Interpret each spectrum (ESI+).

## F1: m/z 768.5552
95.0810 / 8
125.0030 / 12
135.1189 / 8
184.0739 / 46 C5H15NO4P+
201.1638 / 10 C15H21+
322.7643 / 8
330.2816 / 14 C22H36NO+
331.2719 / 12
341.3058 / 36 C21H41O3+
429.7123 / 10
464.3083 / 8
465.3282 / 13
496.3738 / 11 C25H55NO6P+
528.7180 / 11
549.5793 / 12
590.6970 / 8
593.9751 / 12
601.6603 / 10
605.8559 / 14
613.0900 / 10
627.4053 / 8 C34H60O8P+
627.4563 / 10
627.5397 / 100 C41H71O4+
628.5411 / 39
651.5034 / 8 C42H67O5+
696.4567 / 8 C38H67NO8P+
765.5181 / 15
768.5546 / 70 C43H79NO8P+ (precursor)
Identity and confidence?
The ion is C43H79NO8P+. Class: Glycerophospholipids. It comes off at 8.0 min.

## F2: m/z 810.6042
86.0960 / 2
125.0006 / 3
184.0741 / 100 C5H15NO4P+
185.0772 / 9
806.5671 / 4
807.5676 / 4
810.5984 / 29 C46H85NO8P+ (precursor)
Identity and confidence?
Level 3: PC 38:4 | C46H84NO8P | [M+H]+. Sum composition; the individual chains are not resolved. It comes off at 8.0 min.

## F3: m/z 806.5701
86.0973 / 2
125.0004 / 5 C2H6O4P+
184.0744 / 100 C5H15NO4P+
185.0781 / 7
745.4723 / 3
804.5543 / 6
806.5656 / 15 C46H81NO8P+ (precursor)
Identity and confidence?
phosphatidylcholine; PC 38:6; C46H80NO8P; [M+H]+. It comes off at 8.0 min.

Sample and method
Source: Mus musculus
Instrument: maXis
Material: serum
Treatment: saline, Streptococcus
Title: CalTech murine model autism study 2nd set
